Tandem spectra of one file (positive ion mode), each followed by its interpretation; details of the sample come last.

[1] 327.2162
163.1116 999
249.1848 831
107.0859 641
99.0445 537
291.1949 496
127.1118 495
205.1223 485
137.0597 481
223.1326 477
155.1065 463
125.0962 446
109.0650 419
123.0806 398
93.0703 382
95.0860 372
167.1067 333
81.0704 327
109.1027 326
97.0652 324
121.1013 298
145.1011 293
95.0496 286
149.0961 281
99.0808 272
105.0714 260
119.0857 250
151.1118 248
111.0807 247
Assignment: Ion formula C18H31O5+; adduct and structure open. Another ion of the same compound would help confirm this. Retention time: 214 s.
Peaks: 81.0704: C6H9+; 93.0703: C7H9+; 95.0496: C6H7O+; 95.0860: C7H11+; 97.0652: C6H9O+; 99.0445: C5H7O2+; 99.0808: C6H11O+; 107.0859: C8H11+; 109.0650: C7H9O+; 111.0807: C7H11O+; 119.0857: C9H11+; 127.1118: C8H15O+; 137.0597: C8H9O2+ (C10H22O3 lost); 145.1011: C11H13+ (C7H18O5 lost); 151.1118: C10H15O+ (C8H16O4 lost); 155.1065: C9H15O2+ (C9H16O3 lost); 163.1116: C11H15O+ (C7H16O4 lost); 167.1067: C10H15O2+ (C8H16O3 lost); 223.1326: C13H19O3+ (C5H12O2 lost); 249.1848: C16H25O2+ (C2H6O3 lost); 291.1949: C18H27O3+ (2 H2O lost)

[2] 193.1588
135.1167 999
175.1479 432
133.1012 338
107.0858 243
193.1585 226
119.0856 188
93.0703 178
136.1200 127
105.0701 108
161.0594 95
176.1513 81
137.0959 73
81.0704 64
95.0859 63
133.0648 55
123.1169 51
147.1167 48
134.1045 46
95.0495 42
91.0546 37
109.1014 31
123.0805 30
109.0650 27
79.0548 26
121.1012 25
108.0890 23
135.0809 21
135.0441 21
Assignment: Likely formula C13H20O ([M+H]+, ion C13H21O+). Retention time: 217 s.
Possible structures for C13H20O [M+H]+ (probability): Ionone, CC(=O)C=CC1C(C)=CCCC1(C)C: 0.07; 1-(3-methyl-6-prop-1-en-2-ylcyclohex-2-en-1-yl)propan-2-one, C=C(C)C1CCC(C)=CC1CC(C)=O: 0.05; pseudoionone, CC(=O)C=CC=C(C)CCC=C(C)C: 0.04; none of these: 0.84
Peaks: 81.0704: C6H9+ (C7H12O lost); 93.0703: C7H9+ (C6H12O lost); 95.0495: C6H7O+ (C7H14 lost); 95.0859: C7H11+ (C6H10O lost); 105.0701: C8H9+ (C5H12O lost); 107.0858: C8H11+ (C5H10O lost); 119.0856: C9H11+ (C4H10O lost); 123.1169: C9H15+ (C4H6O lost); 135.1167: C10H15+ (C3H6O lost); 137.0959: C9H13O+ (C4H8 lost); 147.1167: C11H15+ (C2H6O lost); 175.1479: C13H19+ (H2O lost); 193.1585: C13H21O+ (precursor)

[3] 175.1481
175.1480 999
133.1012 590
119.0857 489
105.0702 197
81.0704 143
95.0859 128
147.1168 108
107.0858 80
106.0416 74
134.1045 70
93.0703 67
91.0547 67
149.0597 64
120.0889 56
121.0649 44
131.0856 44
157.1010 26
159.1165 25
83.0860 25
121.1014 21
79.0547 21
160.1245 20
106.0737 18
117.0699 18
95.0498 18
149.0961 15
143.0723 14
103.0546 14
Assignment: Ion formula C13H19+; adduct and structure open. Retention time: 218 s.
Possible structures for C13H20O [M+H-H2O]+ (probability): 2,5,5-trimethyl-1,3,6,7-tetrahydronaphthalen-2-ol, CC1(O)CC=C2C(=CCCC2(C)C)C1: 0.12; CC1=CC2=CC(O)CC(C)(C)C2CC1 (in silico): 0.03; none of these: 0.85
Peaks: 81.0704: C6H9+ (C7H10 lost); 83.0860: C6H11+ (C7H8 lost); 91.0547: C7H7+ (C6H12 lost); 93.0703: C7H9+ (C6H10 lost); 95.0859: C7H11+ (C6H8 lost); 105.0702: C8H9+ (C5H10 lost); 107.0858: C8H11+ (C5H8 lost); 119.0857: C9H11+ (C4H8 lost); 131.0856: C10H11+ (C3H8 lost); 147.1168: C11H15+ (C2H4 lost); 159.1165: C12H15+ (CH4 lost); 175.1480: C13H19+ (precursor)

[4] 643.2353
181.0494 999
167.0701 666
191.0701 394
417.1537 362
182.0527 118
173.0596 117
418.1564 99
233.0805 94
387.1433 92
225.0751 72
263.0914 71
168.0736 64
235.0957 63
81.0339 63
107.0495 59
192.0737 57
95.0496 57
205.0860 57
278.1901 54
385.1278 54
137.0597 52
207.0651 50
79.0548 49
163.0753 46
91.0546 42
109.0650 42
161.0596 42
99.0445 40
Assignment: Likely formula C33H38O13 ([M+H]+, ion C33H39O13+). Likely class: Furanoid lignans. Retention time: 226 s.
Peaks: 79.0548: C6H7+; 81.0339: C5H5O+; 91.0546: C7H7+; 95.0496: C6H7O+; 99.0445: C5H7O2+; 107.0495: C7H7O+; 109.0650: C7H9O+; 137.0597: C8H9O2+; 161.0596: C10H9O2+; 163.0753: C10H11O2+; 167.0701: C9H11O3+; 173.0596: C11H9O2+; 181.0494: C9H9O4+; 191.0701: C11H11O3+; 205.0860: C12H13O3+; 207.0651: C11H11O4+; 225.0751: C11H13O5+; 233.0805: C13H13O4+; 235.0957: C13H15O4+; 263.0914: C14H15O5+; 385.1278: C21H21O7+; 387.1433: C21H23O7+; 417.1537: C22H25O8+

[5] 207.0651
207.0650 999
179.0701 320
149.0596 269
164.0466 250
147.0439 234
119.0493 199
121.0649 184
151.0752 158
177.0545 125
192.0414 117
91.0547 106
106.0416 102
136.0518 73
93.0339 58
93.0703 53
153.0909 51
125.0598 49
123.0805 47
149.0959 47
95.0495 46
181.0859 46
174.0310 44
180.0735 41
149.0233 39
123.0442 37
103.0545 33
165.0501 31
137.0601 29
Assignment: Ion formula C11H11O4+; adduct and structure open. Retention time: 227 s.
Peaks: 91.0547: C7H7+ (C4H4O4 lost); 93.0339: C6H5O+ (C5H6O3 lost); 93.0703: C7H9+ (C4H2O4 lost); 95.0495: C6H7O+ (C5H4O3 lost); 103.0545: C8H7+ (C3H4O4 lost); 106.0416: C7H6O+•; 119.0493: C8H7O+ (C3H4O3 lost); 121.0649: C8H9O+ (C3H2O3 lost); 123.0442: C7H7O2+ (C4H4O2 lost); 125.0598: C7H9O2+ (C4H2O2 lost); 136.0518: C8H8O2+•; 137.0601: C8H9O2+ (C3H2O2 lost); 147.0439: C9H7O2+ (C2H4O2 lost); 149.0233: C8H5O3+ (C3H6O lost); 149.0596: C9H9O2+ (C2H2O2 lost); 151.0752: C9H11O2+ (C2O2 lost); 164.0466: C9H8O3+•; 174.0310: C10H6O3+•; 177.0545: C10H9O3+ (CH2O lost); 179.0701: C10H11O3+ (CO lost); 192.0414: C10H8O4+•; 207.0650: C11H11O4+ (precursor)

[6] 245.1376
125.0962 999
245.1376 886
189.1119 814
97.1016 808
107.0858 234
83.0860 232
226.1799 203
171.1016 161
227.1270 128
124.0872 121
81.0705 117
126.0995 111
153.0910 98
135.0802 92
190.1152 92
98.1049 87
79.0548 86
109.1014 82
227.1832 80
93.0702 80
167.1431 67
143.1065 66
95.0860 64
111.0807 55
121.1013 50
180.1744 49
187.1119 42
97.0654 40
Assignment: Ion formula C12H21O5+; adduct and structure open. Retention time: 227 s.
Peaks: 79.0548: C6H7+ (C6H14O5 lost); 81.0705: C6H9+ (C6H12O5 lost); 83.0860: C6H11+ (C6H10O5 lost); 93.0702: C7H9+ (C5H12O5 lost); 95.0860: C7H11+ (C5H10O5 lost); 97.0654: C6H9O+ (C6H12O4 lost); 97.1016: C7H13+ (C5H8O5 lost); 107.0858: C8H11+ (C4H10O5 lost); 109.1014: C8H13+ (C4H8O5 lost); 111.0807: C7H11O+ (C5H10O4 lost); 143.1065: C8H15O2+ (C4H6O3 lost); 167.1431: C11H19O+ (CH2O4 lost); 171.1016: C9H15O3+ (C3H6O2 lost); 189.1119: C9H17O4+ (C3H4O lost); 227.1270: C12H19O4+ (H2O lost); 245.1376: C12H21O5+ (precursor)

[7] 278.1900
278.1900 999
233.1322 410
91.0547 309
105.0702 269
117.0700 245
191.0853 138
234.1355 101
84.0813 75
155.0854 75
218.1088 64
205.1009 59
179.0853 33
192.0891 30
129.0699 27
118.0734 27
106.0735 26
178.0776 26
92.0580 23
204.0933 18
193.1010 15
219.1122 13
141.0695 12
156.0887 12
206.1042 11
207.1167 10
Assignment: Amitriptyline, C20H23N, [M+H]+, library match (level 2). SMILES CN(C)CCC=C1c2ccccc2CCc2ccccc21. Belongs to Dibenzocycloheptenes. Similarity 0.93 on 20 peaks. Retention time: 228 s.
Peaks: 84.0813: C5H10N+ (C15H14 lost); 91.0547: C7H7+ benzyl/tropylium; 105.0702: C8H9+ (C12H15N lost); 117.0700: C9H9+ (C11H15N lost); 129.0699: C10H9+ (C10H15N lost); 141.0695: C11H9+ (C9H15N lost); 155.0854: C12H11+ (C8H13N lost); 179.0853: C14H11+ (C6H13N lost); 191.0853: C15H11+ (C5H13N lost); 193.1010: C15H13+ (C5H11N lost); 205.1009: C16H13+ (C4H11N lost); 207.1167: C16H15+ (C4H9N lost); 218.1088: C17H14+•; 233.1322: C18H17+ (C2H7N lost); 278.1900: C20H24N+ (precursor)

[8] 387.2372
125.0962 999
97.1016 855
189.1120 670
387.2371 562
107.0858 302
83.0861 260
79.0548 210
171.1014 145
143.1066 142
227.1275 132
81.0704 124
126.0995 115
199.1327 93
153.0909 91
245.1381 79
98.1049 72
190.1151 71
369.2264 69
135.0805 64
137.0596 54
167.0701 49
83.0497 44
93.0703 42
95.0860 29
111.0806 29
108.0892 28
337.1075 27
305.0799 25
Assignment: Ion formula C20H35O7+; adduct and structure open. Retention time: 228 s.
Peaks: 79.0548: C6H7+; 81.0704: C6H9+; 83.0497: C5H7O+; 83.0861: C6H11+; 93.0703: C7H9+; 97.1016: C7H13+; 107.0858: C8H11+; 137.0596: C8H9O2+; 143.1066: C8H15O2+; 167.0701: C9H11O3+; 171.1014: C9H15O3+; 189.1120: C9H17O4+ (C11H18O3 lost); 199.1327: C11H19O3+ (C9H16O4 lost); 227.1275: C12H19O4+ (C8H16O3 lost); 245.1381: C12H21O5+ (C8H14O2 lost); 369.2264: C20H33O6+ (H2O lost); 387.2371: C20H35O7+ (precursor)

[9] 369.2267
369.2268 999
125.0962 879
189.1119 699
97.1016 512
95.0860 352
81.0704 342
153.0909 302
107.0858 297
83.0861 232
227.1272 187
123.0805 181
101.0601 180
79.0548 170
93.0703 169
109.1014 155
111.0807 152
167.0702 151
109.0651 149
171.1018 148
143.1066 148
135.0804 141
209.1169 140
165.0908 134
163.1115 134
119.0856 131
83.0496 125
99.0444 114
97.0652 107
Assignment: Ion formula C20H33O6+; adduct and structure open. Retention time: 230 s.
Peaks: 79.0548: C6H7+; 81.0704: C6H9+; 83.0496: C5H7O+; 83.0861: C6H11+; 93.0703: C7H9+; 95.0860: C7H11+; 97.0652: C6H9O+; 97.1016: C7H13+; 99.0444: C5H7O2+; 101.0601: C5H9O2+; 107.0858: C8H11+; 109.0651: C7H9O+; 109.1014: C8H13+; 111.0807: C7H11O+; 119.0856: C9H11+; 143.1066: C8H15O2+; 163.1115: C11H15O+; 165.0908: C10H13O2+; 167.0702: C9H11O3+; 171.1018: C9H15O3+ (C11H18O3 lost); 189.1119: C9H17O4+ (C11H16O2 lost); 209.1169: C12H17O3+ (C8H16O3 lost); 227.1272: C12H19O4+ (C8H14O2 lost); 369.2268: C20H33O6+ (precursor)

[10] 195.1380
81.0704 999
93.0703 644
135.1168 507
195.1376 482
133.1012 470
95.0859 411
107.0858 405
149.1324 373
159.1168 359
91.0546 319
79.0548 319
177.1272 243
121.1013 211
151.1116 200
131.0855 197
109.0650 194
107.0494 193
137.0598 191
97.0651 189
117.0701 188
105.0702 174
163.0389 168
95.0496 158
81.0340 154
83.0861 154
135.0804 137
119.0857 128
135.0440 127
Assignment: Ion formula C12H19O2+; adduct and structure open. Retention time: 230 s.
Peaks: 79.0548: C6H7+ (C6H12O2 lost); 81.0340: C5H5O+ (C7H14O lost); 81.0704: C6H9+ (C6H10O2 lost); 83.0861: C6H11+ (C6H8O2 lost); 91.0546: C7H7+ (C5H12O2 lost); 93.0703: C7H9+ (C5H10O2 lost); 95.0496: C6H7O+ (C6H12O lost); 95.0859: C7H11+ (C5H8O2 lost); 97.0651: C6H9O+ (C6H10O lost); 105.0702: C8H9+ (C4H10O2 lost); 107.0494: C7H7O+ (C5H12O lost); 107.0858: C8H11+ (C4H8O2 lost); 109.0650: C7H9O+ (C5H10O lost); 117.0701: C9H9+ (C3H10O2 lost); 119.0857: C9H11+ (C3H8O2 lost); 131.0855: C10H11+ (C2H8O2 lost); 135.1168: C10H15+ (C2H4O2 lost); 137.0598: C8H9O2+ (C4H10 lost); 149.1324: C11H17+ (CH2O2 lost); 151.1116: C10H15O+ (C2H4O lost); 159.1168: C12H15+ (2 H2O lost); 177.1272: C12H17O+ (H2O lost); 195.1376: C12H19O2+ (precursor)

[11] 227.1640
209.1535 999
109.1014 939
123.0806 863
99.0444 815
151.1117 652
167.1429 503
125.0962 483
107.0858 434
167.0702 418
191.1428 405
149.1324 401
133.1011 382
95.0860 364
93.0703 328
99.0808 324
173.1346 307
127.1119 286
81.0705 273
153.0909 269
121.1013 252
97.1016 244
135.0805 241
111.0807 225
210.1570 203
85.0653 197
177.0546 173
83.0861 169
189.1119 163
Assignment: Ion formula C13H23O3+; adduct and structure open. Retention time: 232 s.
Peaks: 81.0705: C6H9+ (C7H14O3 lost); 83.0861: C6H11+ (C7H12O3 lost); 85.0653: C5H9O+ (C8H14O2 lost); 93.0703: C7H9+ (C6H14O3 lost); 95.0860: C7H11+ (C6H12O3 lost); 97.1016: C7H13+ (C6H10O3 lost); 99.0444: C5H7O2+ (C8H16O lost); 99.0808: C6H11O+ (C7H12O2 lost); 107.0858: C8H11+ (C5H12O3 lost); 109.1014: C8H13+ (C5H10O3 lost); 111.0807: C7H11O+ (C6H12O2 lost); 127.1119: C8H15O+ (C5H8O2 lost); 149.1324: C11H17+ (C2H6O3 lost); 151.1117: C10H15O+ (C3H8O2 lost); 167.1429: C11H19O+ (C2H4O2 lost); 191.1428: C13H19O+ (2 H2O lost); 209.1535: C13H21O2+ (H2O lost)

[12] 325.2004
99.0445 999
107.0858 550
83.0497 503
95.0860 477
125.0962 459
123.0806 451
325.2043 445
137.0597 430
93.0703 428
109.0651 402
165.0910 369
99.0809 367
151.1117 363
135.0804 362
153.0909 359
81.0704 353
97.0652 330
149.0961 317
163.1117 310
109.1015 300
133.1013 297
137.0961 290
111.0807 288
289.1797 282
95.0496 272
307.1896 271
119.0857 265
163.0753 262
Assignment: Likely formula C18H28O5 ([M+H]+, ion C18H29O5+). Retention time: 232 s.
Possible structures for C18H28O5 [M+H]+ (probability): Hymeglusin, CC(=CC(=O)O)C=C(C)CC(C)CCCCC1OC(=O)C1CO: 0.09; CC12CC3OCCCC3OC1CC1OC3CCCOC3CC1O2: 0.05; none of these: 0.86
Peaks: 81.0704: C6H9+; 83.0497: C5H7O+; 93.0703: C7H9+; 95.0496: C6H7O+; 95.0860: C7H11+; 97.0652: C6H9O+; 99.0445: C5H7O2+; 99.0809: C6H11O+; 107.0858: C8H11+; 109.0651: C7H9O+; 109.1015: C8H13+; 111.0807: C7H11O+; 119.0857: C9H11+; 137.0597: C8H9O2+ (C10H20O3 lost); 137.0961: C9H13O+ (C9H16O4 lost); 151.1117: C10H15O+ (C8H14O4 lost); 163.0753: C10H11O2+ (C8H18O3 lost); 163.1117: C11H15O+ (C7H14O4 lost); 165.0910: C10H13O2+ (C8H16O3 lost); 289.1797: C18H25O3+ (2 H2O lost); 307.1896: C18H27O4+ (H2O lost); 325.2043: C18H29O5+ (precursor)

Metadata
Source given for the study: drinking fountain
MS platform: Q Exactive
Preparation in this study: Swabs of drinking fountains extracted and analysed by untargeted LC-MS/MS on a Q Exactive.
Material: drinking fountain swab
Setting: public drinking fountain
Data set: Wide MS Course Human Habitat Group 5
Accession: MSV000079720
